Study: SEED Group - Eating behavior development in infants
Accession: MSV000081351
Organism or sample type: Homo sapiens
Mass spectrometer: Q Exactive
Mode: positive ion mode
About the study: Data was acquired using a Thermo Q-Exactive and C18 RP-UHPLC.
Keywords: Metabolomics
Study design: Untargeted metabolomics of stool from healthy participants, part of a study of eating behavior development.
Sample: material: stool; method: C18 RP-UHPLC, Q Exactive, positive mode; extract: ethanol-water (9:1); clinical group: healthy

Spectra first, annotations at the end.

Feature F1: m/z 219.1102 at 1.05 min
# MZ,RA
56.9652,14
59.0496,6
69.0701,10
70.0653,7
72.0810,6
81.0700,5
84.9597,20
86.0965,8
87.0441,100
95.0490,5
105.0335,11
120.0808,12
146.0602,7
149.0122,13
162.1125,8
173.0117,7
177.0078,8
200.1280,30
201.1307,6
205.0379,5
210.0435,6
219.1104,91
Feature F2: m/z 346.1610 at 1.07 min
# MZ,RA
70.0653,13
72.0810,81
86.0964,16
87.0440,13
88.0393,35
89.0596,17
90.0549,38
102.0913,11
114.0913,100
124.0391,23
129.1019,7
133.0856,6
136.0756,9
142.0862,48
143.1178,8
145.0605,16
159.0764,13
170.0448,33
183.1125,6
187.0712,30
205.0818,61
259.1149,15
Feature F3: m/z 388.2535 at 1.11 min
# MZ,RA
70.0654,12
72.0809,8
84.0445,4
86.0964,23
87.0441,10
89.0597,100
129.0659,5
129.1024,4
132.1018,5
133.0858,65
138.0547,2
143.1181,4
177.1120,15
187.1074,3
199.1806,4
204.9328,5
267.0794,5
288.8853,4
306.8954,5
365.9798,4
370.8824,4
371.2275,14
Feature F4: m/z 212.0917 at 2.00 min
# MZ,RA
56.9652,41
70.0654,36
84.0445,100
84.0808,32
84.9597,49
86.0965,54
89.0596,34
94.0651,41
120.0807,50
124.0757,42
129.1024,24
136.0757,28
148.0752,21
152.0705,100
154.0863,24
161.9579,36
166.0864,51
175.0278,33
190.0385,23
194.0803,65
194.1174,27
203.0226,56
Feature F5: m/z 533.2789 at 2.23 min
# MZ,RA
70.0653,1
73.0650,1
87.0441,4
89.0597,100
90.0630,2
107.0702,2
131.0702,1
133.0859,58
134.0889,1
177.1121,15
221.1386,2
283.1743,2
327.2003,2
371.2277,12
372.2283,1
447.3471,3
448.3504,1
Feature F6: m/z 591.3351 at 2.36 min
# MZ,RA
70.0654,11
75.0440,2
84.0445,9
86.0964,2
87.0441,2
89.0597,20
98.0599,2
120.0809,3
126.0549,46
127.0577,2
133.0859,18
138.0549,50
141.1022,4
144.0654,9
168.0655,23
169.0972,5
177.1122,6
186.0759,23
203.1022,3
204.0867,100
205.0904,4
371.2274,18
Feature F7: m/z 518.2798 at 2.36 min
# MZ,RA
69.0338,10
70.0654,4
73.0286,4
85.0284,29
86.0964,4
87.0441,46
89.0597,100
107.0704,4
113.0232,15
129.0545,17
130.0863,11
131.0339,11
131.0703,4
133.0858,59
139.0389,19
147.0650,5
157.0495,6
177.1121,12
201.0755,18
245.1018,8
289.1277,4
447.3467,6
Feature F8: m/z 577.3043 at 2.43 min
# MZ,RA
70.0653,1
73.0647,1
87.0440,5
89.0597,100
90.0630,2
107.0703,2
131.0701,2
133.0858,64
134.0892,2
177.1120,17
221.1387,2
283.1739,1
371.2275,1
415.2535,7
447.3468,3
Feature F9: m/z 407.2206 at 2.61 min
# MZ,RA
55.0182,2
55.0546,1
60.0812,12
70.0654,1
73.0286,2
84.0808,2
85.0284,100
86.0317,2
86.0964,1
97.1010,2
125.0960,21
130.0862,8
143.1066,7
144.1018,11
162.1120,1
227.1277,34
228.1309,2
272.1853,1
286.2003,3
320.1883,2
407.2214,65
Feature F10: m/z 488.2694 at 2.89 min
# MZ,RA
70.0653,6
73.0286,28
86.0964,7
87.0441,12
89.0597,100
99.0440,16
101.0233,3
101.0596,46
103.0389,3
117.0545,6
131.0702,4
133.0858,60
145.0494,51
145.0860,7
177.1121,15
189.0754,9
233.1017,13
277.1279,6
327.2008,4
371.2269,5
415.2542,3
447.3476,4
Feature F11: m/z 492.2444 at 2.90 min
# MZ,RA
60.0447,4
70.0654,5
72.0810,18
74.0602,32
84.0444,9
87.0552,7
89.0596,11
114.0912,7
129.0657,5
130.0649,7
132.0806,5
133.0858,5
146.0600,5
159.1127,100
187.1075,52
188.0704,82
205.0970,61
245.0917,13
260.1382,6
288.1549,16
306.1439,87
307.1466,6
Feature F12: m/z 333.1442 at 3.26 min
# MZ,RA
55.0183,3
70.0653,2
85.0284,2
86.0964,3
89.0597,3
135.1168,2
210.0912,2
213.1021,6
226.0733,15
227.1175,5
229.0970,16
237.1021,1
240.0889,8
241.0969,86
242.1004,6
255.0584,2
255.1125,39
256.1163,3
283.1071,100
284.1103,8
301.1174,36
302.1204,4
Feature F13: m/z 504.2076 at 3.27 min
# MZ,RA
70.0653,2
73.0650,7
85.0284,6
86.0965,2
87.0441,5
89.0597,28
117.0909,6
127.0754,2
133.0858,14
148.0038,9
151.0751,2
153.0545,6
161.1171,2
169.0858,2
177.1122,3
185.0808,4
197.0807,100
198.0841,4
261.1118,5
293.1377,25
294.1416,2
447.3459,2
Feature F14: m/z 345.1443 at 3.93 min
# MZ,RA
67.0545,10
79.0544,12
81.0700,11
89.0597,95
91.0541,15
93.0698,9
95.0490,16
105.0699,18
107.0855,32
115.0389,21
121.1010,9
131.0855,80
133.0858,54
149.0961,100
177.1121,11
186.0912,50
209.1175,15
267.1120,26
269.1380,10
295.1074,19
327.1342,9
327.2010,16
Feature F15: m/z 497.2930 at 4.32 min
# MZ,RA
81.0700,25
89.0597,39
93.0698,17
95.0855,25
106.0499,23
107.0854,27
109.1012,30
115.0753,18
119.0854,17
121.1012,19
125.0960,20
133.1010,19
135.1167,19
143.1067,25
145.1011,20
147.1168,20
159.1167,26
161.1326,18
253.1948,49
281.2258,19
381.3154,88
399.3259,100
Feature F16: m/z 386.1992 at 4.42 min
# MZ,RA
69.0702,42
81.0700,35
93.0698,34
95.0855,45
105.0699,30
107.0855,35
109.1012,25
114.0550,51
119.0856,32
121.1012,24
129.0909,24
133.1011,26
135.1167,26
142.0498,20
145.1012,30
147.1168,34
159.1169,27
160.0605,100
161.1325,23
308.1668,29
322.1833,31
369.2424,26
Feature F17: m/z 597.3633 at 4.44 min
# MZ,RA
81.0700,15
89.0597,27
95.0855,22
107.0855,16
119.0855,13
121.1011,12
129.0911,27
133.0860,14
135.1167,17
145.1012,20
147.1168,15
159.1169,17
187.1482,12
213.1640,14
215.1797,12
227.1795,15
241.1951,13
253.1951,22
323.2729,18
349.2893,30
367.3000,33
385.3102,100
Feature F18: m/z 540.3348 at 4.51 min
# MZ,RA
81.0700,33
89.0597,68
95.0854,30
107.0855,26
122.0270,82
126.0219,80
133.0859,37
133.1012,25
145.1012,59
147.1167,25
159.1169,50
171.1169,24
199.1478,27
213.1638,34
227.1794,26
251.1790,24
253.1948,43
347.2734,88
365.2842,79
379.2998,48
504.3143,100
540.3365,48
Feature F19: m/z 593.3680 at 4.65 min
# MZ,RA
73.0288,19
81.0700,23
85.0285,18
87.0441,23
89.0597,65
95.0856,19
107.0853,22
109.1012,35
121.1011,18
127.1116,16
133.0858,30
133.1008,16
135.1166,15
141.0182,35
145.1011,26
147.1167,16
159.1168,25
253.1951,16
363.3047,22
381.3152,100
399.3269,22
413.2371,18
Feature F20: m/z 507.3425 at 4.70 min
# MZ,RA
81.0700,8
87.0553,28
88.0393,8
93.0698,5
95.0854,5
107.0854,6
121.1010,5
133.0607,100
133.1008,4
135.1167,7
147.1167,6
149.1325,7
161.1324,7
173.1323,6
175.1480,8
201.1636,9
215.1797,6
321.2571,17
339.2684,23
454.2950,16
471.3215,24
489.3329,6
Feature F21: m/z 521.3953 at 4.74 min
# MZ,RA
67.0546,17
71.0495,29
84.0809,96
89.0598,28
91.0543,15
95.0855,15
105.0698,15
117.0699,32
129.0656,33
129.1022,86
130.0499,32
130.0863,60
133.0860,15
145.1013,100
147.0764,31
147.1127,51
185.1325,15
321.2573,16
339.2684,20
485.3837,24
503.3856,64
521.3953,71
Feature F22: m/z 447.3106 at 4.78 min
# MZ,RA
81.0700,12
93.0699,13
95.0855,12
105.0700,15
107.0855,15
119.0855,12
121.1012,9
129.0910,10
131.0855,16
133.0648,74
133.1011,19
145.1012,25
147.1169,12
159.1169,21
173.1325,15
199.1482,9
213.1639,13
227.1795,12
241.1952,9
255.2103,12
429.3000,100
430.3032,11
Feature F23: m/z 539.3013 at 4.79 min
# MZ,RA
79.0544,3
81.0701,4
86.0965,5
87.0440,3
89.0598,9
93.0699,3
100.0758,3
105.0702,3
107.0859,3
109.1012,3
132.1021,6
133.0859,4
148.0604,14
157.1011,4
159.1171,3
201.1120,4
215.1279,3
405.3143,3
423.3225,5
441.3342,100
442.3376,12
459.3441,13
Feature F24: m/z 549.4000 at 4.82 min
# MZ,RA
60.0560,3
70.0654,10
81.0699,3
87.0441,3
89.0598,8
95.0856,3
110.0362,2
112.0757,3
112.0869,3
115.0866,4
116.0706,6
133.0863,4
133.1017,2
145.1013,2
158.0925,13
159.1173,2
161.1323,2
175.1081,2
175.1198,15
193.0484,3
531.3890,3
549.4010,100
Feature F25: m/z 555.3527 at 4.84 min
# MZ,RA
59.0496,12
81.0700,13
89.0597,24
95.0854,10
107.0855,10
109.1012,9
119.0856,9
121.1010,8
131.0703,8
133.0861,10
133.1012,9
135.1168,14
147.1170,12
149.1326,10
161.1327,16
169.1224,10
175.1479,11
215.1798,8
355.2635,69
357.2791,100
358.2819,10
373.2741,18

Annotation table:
F1 (219.1102): The ion is C10H16N2NaO2+. This ion alone may not settle the call.
Peak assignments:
59.0496 C3H7O+ (C7H9N2NaO lost)
69.0701 C5H9+ (C5H7N2NaO2 lost)
70.0653 C4H8N+ (C6H8NNaO2 lost)
72.0810 C4H10N+ (C6H6NNaO2 lost)
81.0700 C6H9+ (C4H7N2NaO2 lost)
86.0965 C5H12N+ (C5H4NNaO2 lost)
87.0441 C4H7O2+ (C6H9N2Na lost)
95.0490 C6H7O+ (C4H9N2NaO lost)
105.0335 C7H5O+ (C3H11N2NaO lost)
120.0808 C8H10N+ (C2H6NNaO2 lost)
146.0602 C9H8NO+ (CH8NNaO lost)
219.1104 C10H16N2NaO2+ (precursor)
F2 (346.1610): C14H24N3O7+; most likely C14H23N3O7 as [M+H]+. No structure assigned. Class: Polypeptides.
Ranked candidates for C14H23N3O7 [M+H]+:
CC(=O)NC(C(=O)NC(CC(=O)O)C(=O)NC(C)C(=O)O)C(C)C (in silico): 0.22
CC(=O)NC(C(=O)NC(C)C(=O)NC(CC(=O)O)C(=O)O)C(C)C: 0.03
none of these: 0.75
Peak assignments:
70.0653 C4H8N+
72.0810 C4H10N+
86.0964 C5H12N+
87.0440 C4H7O2+
88.0393 C3H6NO2+
89.0596 C4H9O2+
90.0549 C3H8NO2+
102.0913 C5H12NO+
114.0913 C6H12NO+
124.0391 C6H6NO2+
129.1019 C6H13N2O+
136.0756 C8H10NO+
142.0862 C7H12NO2+
143.1178 C7H15N2O+
145.0605 C5H9N2O3+
159.0764 C6H11N2O3+ (C8H13NO4 lost)
170.0448 C7H8NO4+ (C7H16N2O3 lost)
183.1125 C9H15N2O2+ (C5H9NO5 lost)
187.0712 C7H11N2O4+ (C7H13NO3 lost)
205.0818 C7H13N2O5+ (C7H11NO2 lost)
F3 (388.2535): The ion is C16H38NO9+. Class: Organooxygen compounds.
Peak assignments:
87.0441 C4H7O2+
89.0597 C4H9O2+
177.1120 C8H17O4+
371.2275 C16H35O9+ (NH3 lost)
F4 (212.0917): The ion is C10H14NO4+.
Peak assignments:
70.0654 C4H8N+ (C6H6O4 lost)
84.0445 C4H6NO+ (C6H8O3 lost)
84.0808 C5H10N+ (C5H4O4 lost)
89.0596 C4H9O2+ (C6H5NO2 lost)
94.0651 C6H8N+ (C4H6O4 lost)
120.0807 C8H10N+ (C2H4O4 lost)
124.0757 C7H10NO+ (C3H4O3 lost)
136.0757 C8H10NO+ (C2H4O3 lost)
148.0752 C9H10NO+ (CH2O2 + H2O lost)
152.0705 C8H10NO2+ (C2H4O2 lost)
154.0863 C8H12NO2+ (C2H2O2 lost)
166.0864 C9H12NO2+ (CH2O2 lost)
194.0803 C10H12NO3+ (H2O lost)
F5 (533.2789): C22H45O14+; most likely C22H44O14 as [M+H]+. No structure assigned.
Ranked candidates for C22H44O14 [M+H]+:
OCCOCCOCCOCCOCCOCCOCCOCCOC1OC(CO)C(O)C(O)C1O (in silico): 0.19
none of these: 0.81
Peak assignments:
89.0597 C4H9O2+
177.1121 C8H17O4+
371.2277 C16H35O9+ (C6H10O5 lost)
F6 (591.3351): C24H51N2O14+; most likely C24H47NO14 as [M+NH4]+. No structure assigned.
Ranked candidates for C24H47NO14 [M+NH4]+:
CC(=O)NC1C(OCCOCCOCCOCCOCCOCCOCCOCCO)OC(CO)C(O)C1O (in silico): 0.16
none of these: 0.84
Peak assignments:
70.0654 C4H8N+
84.0445 C4H6NO+
89.0597 C4H9O2+
126.0549 C6H8NO2+
138.0549 C7H8NO2+
144.0654 C6H10NO3+
168.0655 C8H10NO3+
169.0972 C8H13N2O2+
177.1122 C8H17O4+
186.0759 C8H12NO4+
204.0867 C8H14NO5+
371.2274 C16H35O9+
F7 (518.2798): C21H44NO13+; most likely C21H40O13 as [M+NH4]+. No structure assigned.
Peak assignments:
69.0338 C4H5O+
73.0286 C3H5O2+
85.0284 C4H5O2+
87.0441 C4H7O2+
89.0597 C4H9O2+
113.0232 C5H5O3+
129.0545 C6H9O3+
131.0339 C5H7O4+
139.0389 C7H7O3+
147.0650 C6H11O4+
157.0495 C7H9O4+
177.1121 C8H17O4+
201.0755 C9H13O5+
245.1018 C11H17O6+
F8 (577.3043): C24H49O15+; most likely C24H48O15 as [M+H]+. No structure assigned.
Ranked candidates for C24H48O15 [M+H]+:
OCCOCCOCCOCCOCCOCCOCCOCCOCCOC1OC(CO)C(O)C(O)C1O (in silico): 0.22
none of these: 0.78
Peak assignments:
87.0440 C4H7O2+
89.0597 C4H9O2+
177.1120 C8H17O4+
415.2535 C18H39O10+ (C6H10O5 lost)
F9 (407.2206): C18H35N2O6S+; most likely C18H34N2O6S as [M+H]+. No structure assigned.
Ranked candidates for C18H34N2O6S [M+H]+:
CCCCCC(CC(=O)OC(CC(=O)[O-])C[N+](C)(C)C)SCC(N)C(=O)O (in silico): 0.19
none of these: 0.81
Peak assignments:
60.0812 C3H10N+
85.0284 C4H5O2+
125.0960 C8H13O+
130.0862 C6H12NO2+
143.1066 C8H15O2+
144.1018 C7H14NO2+
227.1277 C12H19O4+ (C6H16N2O2S lost)
407.2214 C18H35N2O6S+ (precursor)
F10 (488.2694): C20H42NO12+; most likely C20H38O12 as [M+NH4]+. No structure assigned.
Ranked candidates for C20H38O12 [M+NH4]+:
O=C(O)CCC(=O)OCCOCCOCCOCCOCCOCCOCCOCCO (in silico): 0.19
none of these: 0.81
Peak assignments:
73.0286 C3H5O2+
87.0441 C4H7O2+
89.0597 C4H9O2+
99.0440 C5H7O2+
101.0596 C5H9O2+
117.0545 C5H9O3+
145.0494 C6H9O4+
145.0860 C7H13O3+
177.1121 C8H17O4+
189.0754 C8H13O5+
233.1017 C10H17O6+
371.2269 C16H35O9+ (C4H7NO3 lost)
F11 (492.2444): C23H34N5O7+; most likely C23H33N5O7 as [M+H]+. No structure assigned.
Ranked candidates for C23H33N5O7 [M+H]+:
CC(C)C(NC(=O)C(N)CO)C(=O)NC(C(=O)NC(Cc1c[nH]c2ccccc12)C(=O)O)C(C)O (in silico): 0.21
none of these: 0.79
Peak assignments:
60.0447 C2H6NO+
70.0654 C4H8N+
72.0810 C4H10N+
74.0602 C3H8NO+
84.0444 C4H6NO+
87.0552 C3H7N2O+
89.0596 C4H9O2+
114.0912 C6H12NO+
129.0657 C5H9N2O2+
130.0649 C9H8N+
132.0806 C9H10N+
146.0600 C9H8NO+
159.1127 C7H15N2O2+
187.1075 C8H15N2O3+
188.0704 C11H10NO2+
205.0970 C11H13N2O2+
245.0917 C13H13N2O3+
260.1382 C14H18N3O2+
288.1549 C12H22N3O5+
306.1439 C15H20N3O4+ (C8H14N2O3 lost)
F12 (333.1442): C17H21N2O5+; most likely C17H20N2O5 as [M+H]+. No structure assigned.
Peak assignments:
213.1021 C13H13N2O+ (C4H8O4 lost)
226.0733 C13H10N2O2+•
227.1175 C14H15N2O+ (C3H6O4 lost)
229.0970 C13H13N2O2+ (C4H8O3 lost)
241.0969 C14H13N2O2+ (C3H8O3 lost)
255.1125 C15H15N2O2+ (C2H6O3 lost)
283.1071 C16H15N2O3+ (CH6O2 lost)
301.1174 C16H17N2O4+ (CH4O lost)
F13 (504.2076): C22H34NO12+; most likely C22H30O12 as [M+NH4]+. No structure assigned.
Peak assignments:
73.0650 C4H9O+
85.0284 C4H5O2+
87.0441 C4H7O2+
89.0597 C4H9O2+
117.0909 C6H13O2+
153.0545 C8H9O3+
197.0807 C10H13O4+
261.1118 C15H17O4+
293.1377 C16H21O5+
F14 (345.1443): C18H21N2O5+; most likely C18H20N2O5 as [M+H]+. No structure assigned.
Peak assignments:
67.0545 C5H7+
79.0544 C6H7+
81.0700 C6H9+
91.0541 C7H7+
93.0698 C7H9+
95.0490 C6H7O+
105.0699 C8H9+
107.0855 C8H11+
115.0389 C5H7O3+
121.1010 C9H13+
131.0855 C10H11+
149.0961 C10H13O+ (C8H8N2O4 lost)
186.0912 C12H12NO+ (C6H9NO4 lost)
209.1175 C12H17O3+ (C6H4N2O2 lost)
267.1120 C16H15N2O2+ (C2H6O3 lost)
295.1074 C17H15N2O3+ (CH6O2 lost)
327.1342 C18H19N2O4+ (H2O lost)
F15 (497.2930): The ion is C27H45O6S+. Class: Steroids and steroid derivatives.
Peak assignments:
81.0700 C6H9+
93.0698 C7H9+
95.0855 C7H11+
107.0854 C8H11+
109.1012 C8H13+
115.0753 C6H11O2+
119.0854 C9H11+
121.1012 C9H13+
125.0960 C8H13O+
135.1167 C10H15+
143.1067 C8H15O2+
145.1011 C11H13+
147.1168 C11H15+
159.1167 C12H15+
161.1326 C12H17+
253.1948 C19H25+
281.2258 C21H29+
399.3259 C27H43O2+ (H2O4S lost)
F16 (386.1992): Tentative composition C19H32NO5S+.
Peak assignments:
69.0702 C5H9+
81.0700 C6H9+
93.0698 C7H9+
95.0855 C7H11+
105.0699 C8H9+
107.0855 C8H11+
109.1012 C8H13+
114.0550 C5H8NO2+
119.0856 C9H11+
121.1012 C9H13+
129.0909 C7H13O2+
135.1167 C10H15+
142.0498 C6H8NO3+
145.1012 C11H13+
147.1168 C11H15+
159.1169 C12H15+
160.0605 C6H10NO4+
161.1325 C12H17+
308.1668 C17H26NO2S+ (C2H6O3 lost)
322.1833 C18H28NO2S+ (CH2O2 + H2O lost)
F17 (597.3633): The ion is C32H53O10+.
Peak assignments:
81.0700 C6H9+
89.0597 C4H9O2+
95.0855 C7H11+
107.0855 C8H11+
119.0855 C9H11+
121.1011 C9H13+
129.0911 C7H13O2+
135.1167 C10H15+
145.1012 C11H13+
147.1168 C11H15+
159.1169 C12H15+
187.1482 C14H19+
213.1640 C16H21+
215.1797 C16H23+
227.1795 C17H23+
241.1951 C18H25+
253.1951 C19H25+
323.2729 C24H35+
367.3000 C26H39O+
385.3102 C26H41O2+
F18 (540.3348): Tentative composition C29H50NO6S+.
Peak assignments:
81.0700 C6H9+
95.0854 C7H11+
107.0855 C8H11+
122.0270 C3H8NO2S+
126.0219 C2H8NO3S+
145.1012 C11H13+
147.1167 C11H15+
159.1169 C12H15+
171.1169 C13H15+
199.1478 C15H19+
213.1638 C16H21+
227.1794 C17H23+
251.1790 C19H23+
253.1948 C19H25+
347.2734 C26H35+ (C3H15NO6S lost)
365.2842 C26H37O+ (C3H13NO5S lost)
379.2998 C27H39O+ (C2H11NO5S lost)
504.3143 C29H46NO4S+ (2 H2O lost)
540.3365 C29H50NO6S+ (precursor)
F19 (593.3680): The ion is C33H53O9+.
Peak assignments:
73.0288 C3H5O2+
81.0700 C6H9+
85.0285 C4H5O2+
87.0441 C4H7O2+
95.0856 C7H11+
107.0853 C8H11+
109.1012 C8H13+
121.1011 C9H13+
127.1116 C8H15O+
135.1166 C10H15+
141.0182 C6H5O4+
145.1011 C11H13+
147.1167 C11H15+
159.1168 C12H15+
253.1951 C19H25+
363.3047 C27H39+
381.3152 C27H41O+
399.3269 C27H43O2+ (C6H10O7 lost)
F20 (507.3425): Neutral formula C28H46N2O6 ([M+H]+); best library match Asn-UDCA, SMILES CC(CCC(=O)NC(CC(N)=O)C(=O)O)C1CCC2C3C(O)CC4CC(O)CCC4(C)C3CCC12C. The spectrum does not separate it from Asn-HDCA (CC(CCC(=O)NC(CC(N)=O)C(=O)O)C1CCC2C3CC(O)C4CC(O)CCC4(C)C3CCC12C).
Peak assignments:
81.0700 C6H9+
87.0553 C3H7N2O+
88.0393 C3H6NO2+
93.0698 C7H9+
95.0854 C7H11+
107.0854 C8H11+
121.1010 C9H13+
133.0607 C4H9N2O3+
135.1167 C10H15+
147.1167 C11H15+
149.1325 C11H17+
161.1324 C12H17+
173.1323 C13H17+
175.1480 C13H19+
201.1636 C15H21+
215.1797 C16H23+
339.2684 C24H35O+ (C4H12N2O5 lost)
454.2950 C28H40NO4+ (2 H2O + NH3 lost)
471.3215 C28H43N2O4+ (2 H2O lost)
489.3329 C28H45N2O5+ (H2O lost)
F21 (521.3953): C30H53N2O5+; most likely C30H52N2O5 as [M+H]+. No structure assigned. Class: Steroids and steroid derivatives.
Peak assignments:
67.0546 C5H7+
71.0495 C4H7O+
84.0809 C5H10N+
91.0543 C7H7+
95.0855 C7H11+
105.0698 C8H9+
117.0699 C9H9+
129.0656 C5H9N2O2+
129.1022 C6H13N2O+
130.0499 C5H8NO3+
130.0863 C6H12NO2+
145.1013 C11H13+
147.0764 C5H11N2O3+
147.1127 C6H15N2O2+
185.1325 C14H17+
503.3856 C30H51N2O4+ (H2O lost)
521.3953 C30H53N2O5+ (precursor)
F22 (447.3106): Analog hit: a known compound | COC(=O)C(CO)CCCC(C)C1CCC2C3C(O)CC4CC(O)CCC4(C)C3CC(O)C12C | [M+H-2H2O]+ | delta +1.9793 | +O -CH2. Ion formula C27H43O5+. The scaffold is a hypothesis.
Peak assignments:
95.0855 C7H11+
105.0700 C8H9+
107.0855 C8H11+
119.0855 C9H11+
121.1012 C9H13+
131.0855 C10H11+
133.0648 C9H9O+
145.1012 C11H13+
147.1169 C11H15+
159.1169 C12H15+
173.1325 C13H17+
199.1482 C15H19+
213.1639 C16H21+
227.1795 C17H23+
241.1952 C18H25+
255.2103 C19H27+ (C8H16O5 lost)
429.3000 C27H41O4+ (H2O lost)
F23 (539.3013): C27H48NaO7S+; most likely C27H48O7S as [M+Na]+. No structure assigned.
Peak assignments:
81.0701 C6H9+
157.1011 C12H13+
201.1120 C10H17O4+
441.3342 C27H46NaO3+ (H2O4S lost)
459.3441 C27H48NaO4+ (SO3 lost)
F24 (549.4000): Arg-UDCA, CC(CCC(=O)NC(CCCNC(=N)N)C(=O)O)C1CCC2C3C(O)CC4CC(O)CCC4(C)C3CCC12C or a close isomer (C30H52N4O5, [M+H]+).
Peak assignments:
70.0654 C4H8N+
81.0699 C6H9+
87.0441 C4H7O2+
95.0856 C7H11+
110.0362 C6H6O2+•
112.0757 C6H10NO+
112.0869 C5H10N3+
115.0866 C5H11N2O+
116.0706 C5H10NO2+
145.1013 C11H13+
158.0925 C6H12N3O2+
159.1173 C12H15+
161.1323 C12H17+
175.1081 C7H15N2O3+
193.0484 C8H7N3O3+•
531.3890 C30H51N4O4+ (H2O lost)
549.4010 C30H53N4O5+ (precursor)
F25 (555.3527): C30H51O9+; most likely C30H50O9 as [M+H]+. No structure assigned.
Ranked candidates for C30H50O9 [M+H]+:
CC(CCC(=O)O)C1CCC2C3CC(OC4OC(CO)C(O)C(O)C4O)C4CC(O)CCC4(C)C3CCC12C: 0.10
CC(CCC(=O)O)C1CCC2C3CCC4CC(OC5OC(CO)C(O)C(O)C5O)CCC4(C)C3CC(O)C12C: 0.05
none of these: 0.85
Peak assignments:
59.0496 C3H7O+
81.0700 C6H9+
89.0597 C4H9O2+
95.0854 C7H11+
107.0855 C8H11+
109.1012 C8H13+
119.0856 C9H11+
121.1010 C9H13+
131.0703 C6H11O3+
135.1168 C10H15+
147.1170 C11H15+
149.1326 C11H17+
161.1327 C12H17+
169.1224 C10H17O2+
175.1479 C13H19+
215.1798 C16H23+
357.2791 C24H37O2+ (C6H14O7 lost)
373.2741 C24H37O3+ (C6H14O6 lost)
